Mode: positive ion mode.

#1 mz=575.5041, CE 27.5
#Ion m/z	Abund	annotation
67.0551	546	C5H7+
69.0707	546	C5H9+
81.0706	926	C6H9+
83.0862	632	C6H11+
95.0862	999	C7H11+
97.1018	448	C7H13+
109.1017	512	C8H13+
121.1017	430
135.1172	373
575.5048	442	C37H67O4+ (precursor)
Interpretation: The ion is C37H67O4+. Confidence 1.00. tR 20.2 min.

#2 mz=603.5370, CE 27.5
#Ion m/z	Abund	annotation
67.0551	566	C5H7+
69.0707	759	C5H9+
81.0706	825	C6H9+
83.0863	767	C6H11+
95.0862	999	C7H11+
97.1018	580	C7H13+
109.1017	540	C8H13+
121.1016	547
135.1172	504
603.5358	461	C39H71O4+ (precursor)
Interpretation: C39H71O4+; most likely C39H72O5 as [M+H-H2O]+. No structure assigned. Confidence 0.95. tR 20.2 min.

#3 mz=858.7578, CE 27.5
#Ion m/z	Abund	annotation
67.0551	406	C5H7+
69.0707	411	C5H9+
81.0706	850	C6H9+
83.0863	515	C6H11+
95.0862	999	C7H11+
97.1018	413	C7H13+
109.1018	534	C8H13+
121.1017	355
563.5048	344	C36H67O4+
573.4892	339	C37H65O4+
Interpretation: triacylglycerol; TG 51:4; C54H96O6; [M+NH4]+. tR 20.2 min.

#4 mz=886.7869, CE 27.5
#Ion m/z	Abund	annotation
67.0551	578	C5H7+
81.0706	933	C6H9+
83.0863	482	C6H11+
95.0862	999	C7H11+
109.1017	565	C8H13+
121.1016	455
135.1172	416
587.5048	553	C38H67O4+
589.5204	820	C38H69O4+
601.5205	432	C39H69O4+
Interpretation: Level 3: TG 53:4 | C56H100O6 | [M+NH4]+. tR 20.2 min.

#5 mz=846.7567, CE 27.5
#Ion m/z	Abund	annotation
67.0551	436	C5H7+
71.0864	558	C5H11+
81.0706	800	C6H9+
83.0863	500	C6H11+
95.0862	999	C7H11+
109.1017	630	C8H13+
121.1016	425
549.4893	390	C35H65O4+
551.5051	540	C35H67O4+
573.4893	925	C37H65O4+
Interpretation: [M+NH4]+ of TG 50:3, C53H96O6 (rule-based lipid annotation). Only the total of carbons and double bonds is known. tR 20.2 min.

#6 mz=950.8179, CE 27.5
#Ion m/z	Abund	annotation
67.0551	649	C5H7+
69.0707	492	C5H9+
81.0706	889	C6H9+
83.0863	543	C6H11+
95.0862	999	C7H11+
109.1017	602	C8H13+
121.1016	633
135.1172	551
603.5360	626	C39H71O4+
651.5361	772	C43H71O4+
Interpretation: Level 3: TG 58:7 | C61H104O6 | [M+NH4]+. Sum composition; the individual chains are not resolved. tR 20.2 min.

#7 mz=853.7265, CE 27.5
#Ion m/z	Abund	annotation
81.0706	69	C6H9+
83.0863	64	C6H11+
95.0862	87	C7H11+
549.4893	165
571.4712	184	C35H64NaO4+
575.5046	70
577.5208	66
597.4863	88
599.5025	72	C37H68NaO4+
853.7267	999	C53H98NaO6+ (precursor)
Interpretation: C53H98NaO6+; most likely C53H98O6 as [M+Na]+. No structure assigned. Confidence 0.95. tR 20.2 min.

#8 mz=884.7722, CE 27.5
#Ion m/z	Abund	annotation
67.0551	425	C5H7+
71.0864	351	C5H11+
81.0707	813	C6H9+
83.0863	446	C6H11+
95.0862	999	C7H11+
97.1018	384	C7H13+
109.1018	563	C8H13+
121.1017	357
537.4897	353	C34H65O4+
589.5204	378	C38H69O4+
Interpretation: Level 3: TG 53:5 | C56H98O6 | [M+NH4]+. Only the total of carbons and double bonds is known. tR 20.3 min.

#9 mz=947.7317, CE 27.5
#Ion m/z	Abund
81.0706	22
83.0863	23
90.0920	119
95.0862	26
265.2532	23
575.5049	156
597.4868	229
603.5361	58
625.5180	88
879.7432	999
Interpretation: Unknown. tR 20.3 min.

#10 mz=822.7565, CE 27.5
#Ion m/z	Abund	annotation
57.0708	350	C4H9+
71.0863	342	C5H11+
81.0706	493	C6H9+
83.0863	429	C6H11+
95.0862	652	C7H11+
97.1018	394	C7H13+
109.1018	438	C8H13+
523.4736	999	C33H63O4+
549.4892	860	C35H65O4+
577.5206	653	C37H69O4+
Interpretation: Lipid: TG 48:1 (C51H96O6, [M+NH4]+). tR 20.3 min.

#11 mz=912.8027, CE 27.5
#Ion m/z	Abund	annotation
67.0551	553	C5H7+
81.0706	915	C6H9+
83.0863	510	C6H11+
95.0862	999	C7H11+
97.1018	421	C7H13+
109.1017	588	C8H13+
121.1016	556
135.1172	461
613.5203	424	C40H69O4+
615.5359	509	C40H71O4+
Interpretation: Lipid: TG 55:5 (C58H102O6, [M+NH4]+). Sum composition; the individual chains are not resolved. tR 20.3 min.

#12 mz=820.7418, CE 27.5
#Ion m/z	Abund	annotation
57.0708	515	C4H9+
71.0864	569	C5H11+
81.0706	775	C6H9+
83.0863	468	C6H11+
95.0862	999	C7H11+
109.1017	657	C8H13+
521.4578	422	C33H61O4+
523.4735	878	C33H63O4+
547.4736	937	C35H63O4+
575.5048	559	C37H67O4+
Interpretation: Lipid: TG 48:2 (C51H94O6, [M+NH4]+). Sum composition; the individual chains are not resolved. tR 20.3 min.

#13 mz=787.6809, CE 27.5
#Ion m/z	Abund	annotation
57.0708	145	C4H9+
71.0864	161	C5H11+
95.0862	191	C7H11+
96.9653	146
509.4581	262
523.4752	174	C33H63O4+
537.4886	195
545.4548	157
559.4698	175
787.6801	999	C48H92NaO6+ (precursor)
Interpretation: Tentative composition C48H92NaO6+. tR 20.3 min.

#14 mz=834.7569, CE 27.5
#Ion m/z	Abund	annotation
71.0863	574	C5H11+
81.0706	765	C6H9+
83.0863	481	C6H11+
85.1019	393	C6H13+
95.0862	984	C7H11+
109.1018	625	C8H13+
123.1173	397
537.4893	999	C34H65O4+
561.4893	917	C36H65O4+
575.5050	802	C37H67O4+
Interpretation: Level 3: TG 49:2 | C52H96O6 | [M+NH4]+. tR 20.4 min.

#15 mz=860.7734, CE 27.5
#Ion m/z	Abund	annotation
67.0551	485	C5H7+
69.0707	393	C5H9+
81.0706	839	C6H9+
83.0863	479	C6H11+
95.0862	999	C7H11+
109.1017	587	C8H13+
121.1017	410
561.4892	607	C36H65O4+
563.5048	823	C36H67O4+
601.5204	408	C39H69O4+
Interpretation: [M+NH4]+ of TG 51:3, C54H98O6 (rule-based lipid annotation). tR 20.4 min.

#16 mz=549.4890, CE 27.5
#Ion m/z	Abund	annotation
57.0708	710	C4H9+
67.0551	398	C5H7+
69.0708	579	C5H9+
71.0864	618	C5H11+
81.0706	686	C6H9+
83.0863	550	C6H11+
95.0862	999	C7H11+
97.1018	450	C7H13+
109.1017	567	C8H13+
549.4891	436	C35H65O4+ (precursor)
Interpretation: The ion is C35H65O4+. Class: Glycerolipids. Confidence 1.00. tR 20.4 min.

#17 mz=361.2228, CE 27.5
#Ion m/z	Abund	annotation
57.0708	32	C4H9+ from *CCCC
96.9647	63
129.0187	999	C5H5O4+
147.0295	22
157.0137	56	C6H5O5+
185.0813	404	C9H13O4+ loss of C9H20O3
189.0765	39
245.1390	57
Interpretation: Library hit: Tributyl citrate; C18H32O7; [M+H]+; CCCCOC(=O)CC(O)(CC(=O)OCCCC)C(=O)OCCCC. tR 20.4 min.

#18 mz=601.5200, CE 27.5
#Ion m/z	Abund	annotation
67.0551	663	C5H7+
69.0707	478	C5H9+
81.0706	999	C6H9+
83.0863	501	C6H11+
95.0862	945	C7H11+
97.1018	362	C7H13+
109.1017	544	C8H13+
121.1017	366
135.1172	315
601.5206	401	C39H69O4+ (precursor)
Interpretation: The ion is C39H69O4+. Confidence 0.99. tR 20.4 min.

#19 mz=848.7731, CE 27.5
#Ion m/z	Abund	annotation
69.0707	287	C5H9+
71.0864	230	C5H11+
81.0706	403	C6H9+
83.0863	329	C6H11+
95.0862	548	C7H11+
97.1018	297	C7H13+
109.1017	339	C8H13+
265.2531	221	C18H33O+
549.4893	999	C35H65O4+
603.5360	350	C39H71O4+
Interpretation: Lipid: TG 50:2 (C53H98O6, [M+NH4]+). Sum composition; the individual chains are not resolved. tR 20.4 min.

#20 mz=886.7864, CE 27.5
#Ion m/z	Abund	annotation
67.0551	502	C5H7+
81.0706	862	C6H9+
83.0862	494	C6H11+
95.0862	999	C7H11+
97.1018	390	C7H13+
109.1017	563	C8H13+
121.1016	456
135.1172	404
587.5046	433	C38H67O4+
589.5204	558	C38H69O4+
Interpretation: [M+NH4]+ of TG 53:4, C56H100O6 (rule-based lipid annotation). tR 20.4 min.

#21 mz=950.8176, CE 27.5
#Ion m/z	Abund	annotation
67.0550	571	C5H7+
69.0707	401	C5H9+
81.0706	917	C6H9+
83.0862	504	C6H11+
95.0861	999	C7H11+
109.1017	556	C8H13+
121.1016	533
135.1172	465
603.5359	810	C39H71O4+
651.5361	466	C43H71O4+
Interpretation: Level 3: TG 58:7 | C61H104O6 | [M+NH4]+. tR 20.4 min.

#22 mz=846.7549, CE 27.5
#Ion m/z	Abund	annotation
67.0551	449	C5H7+
71.0864	489	C5H11+
81.0707	827	C6H9+
83.0863	500	C6H11+
95.0862	999	C7H11+
109.1017	599	C8H13+
121.1016	413
547.4735	383	C35H63O4+
549.4893	406	C35H65O4+
573.4893	732	C37H65O4+
Interpretation: Lipid: TG 50:3 (C53H96O6, [M+NH4]+). Only the total of carbons and double bonds is known. tR 20.4 min.

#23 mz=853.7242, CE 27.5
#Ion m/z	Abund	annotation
81.0702	76	C6H9+
83.0862	64	C6H11+
95.0862	111	C7H11+
97.1018	56	C7H13+
109.1017	68	C8H13+
549.4891	264
571.4709	264	C35H64NaO4+
603.5359	93
625.5179	107	C39H70NaO4+
853.7273	999	C53H98NaO6+ (precursor)
Interpretation: C53H98NaO6+; most likely C53H98O6 as [M+Na]+. No structure assigned. Confidence 0.92. tR 20.4 min.

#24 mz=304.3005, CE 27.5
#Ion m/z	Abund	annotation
58.0661	79	C3H8N+
59.0500	12
91.0549	255	C7H7+
96.9628	35
182.1182	120
212.2377	242	C14H30N+ loss of C7H8
243.1263	7
243.9280	6
286.1638	6
304.3005	999	C21H38N+ (precursor)
Interpretation: [M]+ of C21H38N: Benzododecinium, CCCCCCCCCCCC[N+](C)(C)Cc1ccccc1, or an isomer much like it. Confidence 0.98. tR 20.4 min.
Candidates for C21H38N [M]+, with the chance of each: Benzododecinium, CCCCCCCCCCCC[N+](C)(C)Cc1ccccc1 98% | something else 2%

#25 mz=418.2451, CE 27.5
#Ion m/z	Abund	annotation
96.9622	86
101.0603	86	C5H9O2+
111.0447	141	C6H7O2+
129.0551	366	C6H9O3+
147.0655	239	C6H11O4+
171.1020	77	C9H15O3+
183.1020	239	C10H15O3+
201.1127	999	C10H17O4+
255.1597	59	C14H23O4+ loss of C6H13NO4
401.2184	92	C20H33O8+ loss of NH3
Interpretation: The ion is C20H36NO8+. Confidence 1.00. tR 20.4 min.

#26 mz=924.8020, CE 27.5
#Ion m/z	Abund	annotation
67.0551	572	C5H7+
69.0707	395	C5H9+
81.0706	902	C6H9+
83.0863	532	C6H11+
91.0549	414	C7H7+
95.0862	999	C7H11+
109.1018	566	C8H13+
121.1017	506
577.5207	500	C37H69O4+
603.5363	511	C39H71O4+
Interpretation: Lipid: TG 56:6 (C59H102O6, [M+NH4]+). Sum composition; the individual chains are not resolved. tR 20.4 min.

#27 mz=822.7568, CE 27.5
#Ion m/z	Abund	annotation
57.0708	475	C4H9+
71.0864	484	C5H11+
81.0707	523	C6H9+
83.0863	467	C6H11+
95.0862	758	C7H11+
97.1018	394	C7H13+
109.1017	452	C8H13+
523.4735	867	C33H63O4+
549.4893	999	C35H65O4+
577.5205	657	C37H69O4+
Interpretation: [M+NH4]+ of TG 48:1, C51H96O6 (rule-based lipid annotation). Only the total of carbons and double bonds is known. tR 20.5 min.

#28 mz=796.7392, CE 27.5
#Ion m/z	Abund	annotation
57.0708	354	C4H9+
71.0863	320	C5H11+
81.0706	305	C6H9+
83.0863	263	C6H11+
85.1019	254	C6H13+
95.0862	501	C7H11+
109.1017	306	C8H13+
123.1173	203
523.4734	999	C33H63O4+
551.5047	520	C35H67O4+
Interpretation: triacylglycerol; TG 46:0; C49H94O6; [M+NH4]+. Only the total of carbons and double bonds is known. tR 20.5 min.

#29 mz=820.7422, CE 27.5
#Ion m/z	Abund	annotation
57.0708	515	C4H9+
71.0864	536	C5H11+
81.0706	726	C6H9+
83.0863	587	C6H11+
95.0862	999	C7H11+
109.1017	627	C8H13+
521.4580	818	C33H61O4+
547.4733	964	C35H63O4+
549.4889	512	C35H65O4+
575.5051	528	C37H67O4+
Interpretation: Level 3: TG 48:2 | C51H94O6 | [M+NH4]+. Sum composition; the individual chains are not resolved. tR 20.5 min.

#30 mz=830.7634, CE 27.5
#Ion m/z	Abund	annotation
69.0707	520	C5H9+
71.0863	627	C5H11+
81.0706	632	C6H9+
83.0863	713	C6H11+
85.1019	655	C6H13+
95.0862	927	C7H11+
97.1019	489	C7H13+
109.1017	567	C8H13+
547.4731	999	C35H63O4+
571.5527	773
Interpretation: The ion is C53H100NO5+. Confidence 0.95. tR 20.5 min.

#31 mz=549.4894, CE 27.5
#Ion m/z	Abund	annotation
57.0708	756	C4H9+
67.0551	441	C5H7+
69.0707	582	C5H9+
71.0863	679	C5H11+
81.0706	779	C6H9+
83.0862	641	C6H11+
85.1018	473	C6H13+
95.0861	999	C7H11+
97.1017	489	C7H13+
109.1016	550	C8H13+
Interpretation: The ion is C35H65O4+. Class: Glycerolipids. Confidence 1.00. May be an in-source fragment of scan 27. tR 20.5 min.

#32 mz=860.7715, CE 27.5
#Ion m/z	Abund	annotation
67.0551	489	C5H7+
71.0864	417	C5H11+
81.0706	850	C6H9+
83.0863	516	C6H11+
95.0862	999	C7H11+
97.1018	374	C7H13+
109.1017	616	C8H13+
135.1172	390
561.4892	420	C36H65O4+
563.5047	599	C36H67O4+
Interpretation: Lipid: TG 51:3 (C54H98O6, [M+NH4]+). Only the total of carbons and double bonds is known. tR 20.5 min.

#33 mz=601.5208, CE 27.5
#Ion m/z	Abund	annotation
67.0550	650	C5H7+
69.0706	448	C5H9+
81.0705	957	C6H9+
83.0861	488	C6H11+
95.0861	999	C7H11+
97.1017	349	C7H13+
109.1016	544	C8H13+
121.1015	379
135.1170	321
601.5197	326	C39H69O4+ (precursor)
Interpretation: The ion is C39H69O4+. Confidence 0.99. tR 20.5 min.

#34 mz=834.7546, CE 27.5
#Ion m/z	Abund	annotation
67.0550	420	C5H7+
71.0863	544	C5H11+
81.0706	806	C6H9+
83.0862	530	C6H11+
95.0862	999	C7H11+
109.1017	651	C8H13+
123.1172	407
537.4890	742	C34H65O4+
561.4890	799	C36H65O4+
575.5045	561	C37H67O4+
Interpretation: [M+NH4]+ of TG 49:2, C52H96O6 (rule-based lipid annotation). tR 20.5 min.

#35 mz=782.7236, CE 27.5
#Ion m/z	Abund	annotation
57.0708	714	C4H9+
71.0863	705	C5H11+
81.0706	416	C6H9+
85.1019	507	C6H13+
95.0862	733	C7H11+
97.1018	295	C7H13+
109.1017	547	C8H13+
509.4578	999	C32H61O4+
523.4731	724	C33H63O4+
537.4893	709	C34H65O4+
Interpretation: Lipid: TG 45:0 (C48H92O6, [M+NH4]+). tR 20.5 min.

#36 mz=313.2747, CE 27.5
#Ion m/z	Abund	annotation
57.0344	220	C3H5O+
57.0708	772	C4H9+
71.0864	713	C5H11+
81.0707	260	C6H9+
83.0863	238	C6H11+
85.1019	578	C6H13+
91.0549	355	C7H7+
95.0862	307	C7H11+
109.1017	229	C8H13+
313.2744	999	C19H37O3+ (precursor)
Interpretation: The ion is C19H37O3+. Confidence 1.00. tR 20.6 min.

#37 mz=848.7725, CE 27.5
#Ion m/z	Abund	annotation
69.0707	447	C5H9+
81.0706	659	C6H9+
83.0863	580	C6H11+
95.0862	803	C7H11+
97.1018	437	C7H13+
109.1017	463	C8H13+
549.4891	548	C35H65O4+
550.4926	999
576.5081	684
578.5237	593
Interpretation: Level 3: TG 50:2 | C53H98O6 | [M+NH4]+. Sum composition; the individual chains are not resolved. tR 20.6 min.

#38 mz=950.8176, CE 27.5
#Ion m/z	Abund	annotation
67.0551	526	C5H7+
69.0707	433	C5H9+
81.0706	764	C6H9+
83.0863	496	C6H11+
95.0862	847	C7H11+
109.1017	525	C8H13+
121.1017	555
135.1172	479
603.5362	999	C39H71O4+
651.5361	448	C43H71O4+
Interpretation: Level 3: TG 58:7 | C61H104O6 | [M+NH4]+. Only the total of carbons and double bonds is known. tR 20.6 min.

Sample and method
Organism or sample type: Homo sapiens
Acquired on: Thermo Q Exactive Orbitrap
Sample: extract: hexane phase (neutral lipids); material: adipose tissue; clinical group: healthy; extraction phase: HEX; chromatography: Reversed phase; Thermo Accucore C18 (150 x 2.1mm,2.6um)
Study: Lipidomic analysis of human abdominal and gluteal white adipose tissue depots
